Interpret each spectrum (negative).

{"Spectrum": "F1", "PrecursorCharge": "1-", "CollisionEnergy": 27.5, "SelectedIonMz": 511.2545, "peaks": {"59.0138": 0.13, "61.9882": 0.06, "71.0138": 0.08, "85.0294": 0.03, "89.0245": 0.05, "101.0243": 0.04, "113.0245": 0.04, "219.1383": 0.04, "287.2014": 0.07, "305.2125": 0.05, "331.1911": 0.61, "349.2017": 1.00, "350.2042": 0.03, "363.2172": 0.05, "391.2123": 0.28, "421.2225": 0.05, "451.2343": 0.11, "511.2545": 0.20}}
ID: Ion formula C26H39O10-; adduct and structure open. Likely class: Prenol lipids.

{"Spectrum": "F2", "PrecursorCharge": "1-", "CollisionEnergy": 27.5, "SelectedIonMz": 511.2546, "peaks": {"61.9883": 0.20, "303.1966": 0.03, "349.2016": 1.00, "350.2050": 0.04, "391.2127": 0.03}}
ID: Ion formula C26H39O10-; adduct and structure open.

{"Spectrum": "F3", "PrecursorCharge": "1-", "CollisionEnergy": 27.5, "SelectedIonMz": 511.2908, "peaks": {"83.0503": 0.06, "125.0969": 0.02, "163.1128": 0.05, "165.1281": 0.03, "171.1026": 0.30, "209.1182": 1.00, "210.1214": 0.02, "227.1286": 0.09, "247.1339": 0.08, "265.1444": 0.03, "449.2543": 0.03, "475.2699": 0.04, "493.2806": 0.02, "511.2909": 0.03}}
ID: Likely formula C27H44O9 ([M-H]-, ion C27H43O9-).

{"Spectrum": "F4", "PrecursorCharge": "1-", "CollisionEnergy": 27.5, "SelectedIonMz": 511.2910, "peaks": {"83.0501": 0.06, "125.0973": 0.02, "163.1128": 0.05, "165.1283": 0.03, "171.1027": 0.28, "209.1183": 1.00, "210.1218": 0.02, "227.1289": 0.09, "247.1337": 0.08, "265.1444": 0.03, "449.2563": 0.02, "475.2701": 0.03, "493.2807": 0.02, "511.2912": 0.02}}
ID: Likely formula C27H44O9 ([M-H]-, ion C27H43O9-).

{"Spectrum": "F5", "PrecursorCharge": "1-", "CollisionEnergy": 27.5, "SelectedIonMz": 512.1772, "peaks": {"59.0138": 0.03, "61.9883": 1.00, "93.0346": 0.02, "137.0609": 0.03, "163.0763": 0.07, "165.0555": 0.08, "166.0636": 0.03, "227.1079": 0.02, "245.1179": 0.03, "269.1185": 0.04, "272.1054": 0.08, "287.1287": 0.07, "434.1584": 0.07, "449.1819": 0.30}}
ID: Formula only (level 4): ion C23H30NO12-; adduct uncertain.

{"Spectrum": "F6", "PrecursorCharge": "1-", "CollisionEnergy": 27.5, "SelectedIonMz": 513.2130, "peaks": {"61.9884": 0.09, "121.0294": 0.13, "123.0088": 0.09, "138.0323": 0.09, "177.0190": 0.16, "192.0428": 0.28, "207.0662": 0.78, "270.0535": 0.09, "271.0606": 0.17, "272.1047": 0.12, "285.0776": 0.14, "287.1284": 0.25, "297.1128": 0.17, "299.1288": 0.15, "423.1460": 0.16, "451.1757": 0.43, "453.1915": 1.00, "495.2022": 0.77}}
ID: Ion formula C28H33O9-; adduct and structure open.

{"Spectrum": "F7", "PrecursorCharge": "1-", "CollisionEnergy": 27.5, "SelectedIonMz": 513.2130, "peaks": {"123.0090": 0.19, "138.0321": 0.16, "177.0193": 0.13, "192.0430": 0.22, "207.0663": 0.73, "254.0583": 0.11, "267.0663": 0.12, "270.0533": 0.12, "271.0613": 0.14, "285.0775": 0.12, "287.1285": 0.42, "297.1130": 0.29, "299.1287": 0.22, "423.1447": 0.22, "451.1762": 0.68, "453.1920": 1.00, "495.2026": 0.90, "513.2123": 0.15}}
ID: Ion formula C28H33O9-; adduct and structure open.

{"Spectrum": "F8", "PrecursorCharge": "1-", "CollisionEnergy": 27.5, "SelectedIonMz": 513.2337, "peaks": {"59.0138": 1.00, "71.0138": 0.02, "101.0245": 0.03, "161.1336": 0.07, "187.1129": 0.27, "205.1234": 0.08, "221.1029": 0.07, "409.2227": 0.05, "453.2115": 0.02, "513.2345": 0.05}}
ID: Ion formula probably C25H37O11-.

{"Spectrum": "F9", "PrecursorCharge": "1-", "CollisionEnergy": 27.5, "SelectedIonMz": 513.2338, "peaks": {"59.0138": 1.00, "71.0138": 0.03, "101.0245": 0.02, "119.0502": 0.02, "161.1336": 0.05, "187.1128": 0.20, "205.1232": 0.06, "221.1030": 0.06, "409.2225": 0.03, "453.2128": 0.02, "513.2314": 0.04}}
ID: Ion formula probably C25H37O11-.

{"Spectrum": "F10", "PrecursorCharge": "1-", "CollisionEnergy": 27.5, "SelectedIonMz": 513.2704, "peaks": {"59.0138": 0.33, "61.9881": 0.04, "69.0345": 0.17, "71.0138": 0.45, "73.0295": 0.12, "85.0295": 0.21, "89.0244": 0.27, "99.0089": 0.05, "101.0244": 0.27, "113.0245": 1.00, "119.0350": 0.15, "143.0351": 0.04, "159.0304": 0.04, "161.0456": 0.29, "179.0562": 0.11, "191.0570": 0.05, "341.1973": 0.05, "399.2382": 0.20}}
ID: Ion formula C26H41O10-; adduct and structure open.

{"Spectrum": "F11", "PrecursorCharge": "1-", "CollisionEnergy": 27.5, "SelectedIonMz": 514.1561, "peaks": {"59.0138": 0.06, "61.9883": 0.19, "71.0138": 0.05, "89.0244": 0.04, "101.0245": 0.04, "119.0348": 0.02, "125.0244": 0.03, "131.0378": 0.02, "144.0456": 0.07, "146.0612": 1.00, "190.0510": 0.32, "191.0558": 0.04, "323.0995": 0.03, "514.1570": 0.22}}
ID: Ion formula C22H28NO13-; adduct and structure open.

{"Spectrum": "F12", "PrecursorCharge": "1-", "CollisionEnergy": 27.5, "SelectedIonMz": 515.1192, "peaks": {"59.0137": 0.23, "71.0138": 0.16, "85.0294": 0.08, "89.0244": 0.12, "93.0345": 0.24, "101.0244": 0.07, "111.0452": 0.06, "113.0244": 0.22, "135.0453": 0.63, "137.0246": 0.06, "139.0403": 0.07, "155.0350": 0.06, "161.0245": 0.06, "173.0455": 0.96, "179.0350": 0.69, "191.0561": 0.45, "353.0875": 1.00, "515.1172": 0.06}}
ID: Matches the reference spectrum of 3,4-di-O-caffeoylquinic acid. Formula C25H24O12, ion [M-H]-, structure O=C(C=Cc1ccc(O)c(O)c1)OC1CC(O)(C(=O)O)CC(O)C1OC(=O)C=Cc1ccc(O)c(O)c1. Stereochemistry is not determined. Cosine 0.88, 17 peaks.

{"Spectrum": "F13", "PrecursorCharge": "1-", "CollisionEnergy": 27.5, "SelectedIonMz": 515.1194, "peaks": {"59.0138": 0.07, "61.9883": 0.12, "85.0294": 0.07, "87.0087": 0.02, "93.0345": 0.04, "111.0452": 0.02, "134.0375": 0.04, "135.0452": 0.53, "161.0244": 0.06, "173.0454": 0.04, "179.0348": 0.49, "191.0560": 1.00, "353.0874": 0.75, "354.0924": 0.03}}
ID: [M-H]- of Isochlorogenic acid A (C25H24O12); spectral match. O=C(C=Cc1ccc(O)c(O)c1)OC1CC(O)(C(=O)O)CC(OC(=O)C=Cc2ccc(O)c(O)c2)C1O The spectrum does not separate it from Cynarin (O=C(C=Cc1ccc(O)c(O)c1)OC1CC(OC(=O)C=Cc2ccc(O)c(O)c2)(C(=O)O)CC(O)C1O).

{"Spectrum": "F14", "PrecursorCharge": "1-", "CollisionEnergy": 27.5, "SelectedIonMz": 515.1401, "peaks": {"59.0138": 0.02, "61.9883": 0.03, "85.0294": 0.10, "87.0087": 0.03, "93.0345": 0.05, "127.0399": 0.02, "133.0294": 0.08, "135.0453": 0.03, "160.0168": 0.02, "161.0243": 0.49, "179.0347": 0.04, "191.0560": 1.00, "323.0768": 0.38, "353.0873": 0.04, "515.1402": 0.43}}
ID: Ion formula C22H27O14-; adduct and structure open.

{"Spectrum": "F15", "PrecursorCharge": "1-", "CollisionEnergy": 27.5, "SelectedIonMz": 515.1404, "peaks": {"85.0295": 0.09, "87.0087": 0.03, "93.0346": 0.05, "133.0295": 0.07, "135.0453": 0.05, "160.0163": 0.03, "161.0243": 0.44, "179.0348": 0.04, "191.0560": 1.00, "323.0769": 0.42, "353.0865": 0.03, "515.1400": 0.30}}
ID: Ion formula C22H27O14-; adduct and structure open.

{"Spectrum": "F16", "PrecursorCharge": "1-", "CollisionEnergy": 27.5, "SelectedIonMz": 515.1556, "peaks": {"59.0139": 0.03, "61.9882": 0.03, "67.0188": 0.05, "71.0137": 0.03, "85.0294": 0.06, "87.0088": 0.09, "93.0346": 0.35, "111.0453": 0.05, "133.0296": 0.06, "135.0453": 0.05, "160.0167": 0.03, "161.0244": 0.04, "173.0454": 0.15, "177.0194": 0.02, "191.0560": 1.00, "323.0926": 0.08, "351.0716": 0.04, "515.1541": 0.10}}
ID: Likely formula C26H28O11 ([M-H]-, ion C26H27O11-).

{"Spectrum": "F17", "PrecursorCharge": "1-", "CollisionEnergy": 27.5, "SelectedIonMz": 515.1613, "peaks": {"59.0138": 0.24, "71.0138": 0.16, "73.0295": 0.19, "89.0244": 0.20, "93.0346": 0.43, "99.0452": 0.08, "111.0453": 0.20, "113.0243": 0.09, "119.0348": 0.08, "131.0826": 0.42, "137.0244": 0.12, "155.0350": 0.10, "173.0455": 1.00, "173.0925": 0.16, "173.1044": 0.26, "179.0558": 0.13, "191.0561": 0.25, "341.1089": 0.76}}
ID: Ion formula C19H31O16-; adduct and structure open.

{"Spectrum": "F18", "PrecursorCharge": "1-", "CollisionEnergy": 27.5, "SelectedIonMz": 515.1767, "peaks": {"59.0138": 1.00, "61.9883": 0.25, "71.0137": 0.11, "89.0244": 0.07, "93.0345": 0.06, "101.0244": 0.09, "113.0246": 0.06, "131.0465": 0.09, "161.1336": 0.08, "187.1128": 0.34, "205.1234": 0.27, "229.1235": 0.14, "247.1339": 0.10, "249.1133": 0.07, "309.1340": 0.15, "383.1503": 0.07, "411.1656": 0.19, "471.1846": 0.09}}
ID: Ion formula C23H31O13-; adduct and structure open.

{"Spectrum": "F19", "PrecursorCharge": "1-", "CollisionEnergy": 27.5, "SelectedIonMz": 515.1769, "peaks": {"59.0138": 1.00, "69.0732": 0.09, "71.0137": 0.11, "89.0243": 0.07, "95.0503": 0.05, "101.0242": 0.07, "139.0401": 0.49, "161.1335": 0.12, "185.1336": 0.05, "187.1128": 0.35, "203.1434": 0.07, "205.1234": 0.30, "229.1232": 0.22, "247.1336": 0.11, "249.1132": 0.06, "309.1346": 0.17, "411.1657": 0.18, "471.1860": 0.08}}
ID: Ion formula C23H31O13-; adduct and structure open.

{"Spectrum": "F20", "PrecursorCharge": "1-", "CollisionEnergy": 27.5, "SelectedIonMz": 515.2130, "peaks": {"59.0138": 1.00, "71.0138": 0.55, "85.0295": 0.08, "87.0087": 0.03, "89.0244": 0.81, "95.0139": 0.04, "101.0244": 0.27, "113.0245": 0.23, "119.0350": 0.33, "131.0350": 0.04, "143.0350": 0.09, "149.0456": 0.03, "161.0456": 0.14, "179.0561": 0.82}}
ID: Likely formula C24H36O12 ([M-H]-, ion C24H35O12-).

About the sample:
Species named by the depositors: Stemona japonica
Instrument: Q Exactive
Data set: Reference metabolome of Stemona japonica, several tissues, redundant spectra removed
